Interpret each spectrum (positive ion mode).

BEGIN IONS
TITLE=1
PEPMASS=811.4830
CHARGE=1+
457.3662 18 C30H49O3+
439.3579 20 C30H47O2+
205.0707 97 C8H13O6+
145.0496 100 C6H9O4+
127.0390 83 C6H7O3+
109.0285 57 C6H5O2+
99.0442 17 C5H7O2+
97.0285 68 C5H5O2+
85.0286 61 C4H5O2+
69.0339 22 C4H5O+
END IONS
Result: Likely formula C43H70O14 ([M+H]+, ion C43H71O14+). Likely class: Prenol lipids. (p = 0.99). Elutes at 264 s.

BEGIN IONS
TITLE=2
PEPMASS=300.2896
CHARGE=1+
300.2892 100 C18H38NO2+ precursor
195.0284 12
135.1170 13 C10H15+ (C8H23NO2 lost)
121.1013 11
109.1013 12 C8H13+ (C10H25NO2 lost)
83.0856 12 C6H11+
81.0699 13 C6H9+
71.0859 16 C5H11+
69.0703 11 C5H9+
57.0704 17 C4H9+
END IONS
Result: Ion formula C18H38NO2+; adduct and structure open. (p = 0.98). Elutes at 264 s.
Structure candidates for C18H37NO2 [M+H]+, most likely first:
7% 10-aminooctadecanoic acid, CCCCCCCCC(N)CCCCCCCCC(=O)O
5% 9-aminooctadecanoic acid, CCCCCCCCCC(N)CCCCCCCC(=O)O
88% other

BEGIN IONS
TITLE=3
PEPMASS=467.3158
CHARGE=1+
421.3098 77 C29H41O2+ (CH2O2 lost)
413.3041 75
201.1638 75 C15H21+
187.1480 100 C14H19+
175.1481 81 C13H19+
173.1324 87 C13H17+
159.1169 83 C12H15+
145.1012 76 C11H13+
107.0856 82 C8H11+
95.0856 97 C7H11+
END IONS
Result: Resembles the [M+H-H2O]+ spectrum of Asiatic Acid (CC1CCC2(C(=O)O)CCC3(C)C(=CCC4C5(C)CC(O)C(O)C(C)(CO)C5CCC43C)C2C1C, m/z 471.3469); the precursor differs by -H4. 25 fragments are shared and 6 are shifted. That gives C30H43O4+. The link is tentative. Elutes at 265 s.

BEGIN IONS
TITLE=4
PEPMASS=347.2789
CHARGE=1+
279.2313 100 C18H31O2+ (CH8O3 lost)
277.2155 28 C18H29O2+ (CH10O3 lost)
261.2209 33 C18H29O+ (CH10O4 lost)
123.1167 27 C9H15+
121.1013 28
109.1013 45 C8H13+
95.0856 68 C7H11+
91.0543 43 C7H7+
81.0701 64 C6H9+
67.0546 34 C5H7+
END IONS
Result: Likely formula C19H38O5 ([M+H]+, ion C19H39O5+). Likely class: Fatty Acyls. (p = 0.97). Elutes at 265 s.
Structure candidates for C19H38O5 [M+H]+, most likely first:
4% methyl 9,10,18-trihydroxyoctadecanoate, COC(=O)CCCCCCCC(O)C(O)CCCCCCCCO
4% 9,18-dihydroxy-10-methoxyoctadecanoic acid, COC(CCCCCCCCO)C(O)CCCCCCCC(=O)O
4% 10,18-dihydroxy-9-methoxyoctadecanoic acid, COC(CCCCCCCC(=O)O)C(O)CCCCCCCCO
88% other

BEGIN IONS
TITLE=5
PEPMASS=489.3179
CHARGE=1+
425.3045 76 C28H41O3+ (CH2O2 + H2O lost)
233.1537 81 C15H21O2+
189.1639 79 C14H21+
187.1483 90 C14H19+
175.1482 100 C13H19+
173.1328 97 C13H17+
161.1327 72 C12H17+
121.1012 72
107.0855 81 C8H11+
95.0855 91 C7H11+
END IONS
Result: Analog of ilexgeninA (CC1CCC2(C(=O)O)CCC3(C)C(=CCC4C5(C)CCC(O)C(C)(C(=O)O)C5CCC43C)C2C1(C)O); mass difference -14.0157, -CH2. (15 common, 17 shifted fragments) Likely C29H44O6, observed as [M+H]+. The formula is firmer than the structure. Elutes at 266 s.

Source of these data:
Sample origin: Mus musculus
MS platform: Q Exactive
Preparation in this study: C18 reversed-phase UHPLC with Thermo Q Exactive, positive polarity LC-MS/MS.
Study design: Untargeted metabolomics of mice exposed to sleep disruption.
Treatment: sleep disruption (group not specified)
Strain: C57BL/6N
Method: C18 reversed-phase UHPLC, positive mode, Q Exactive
Title: ONR MouseStudy
Accession: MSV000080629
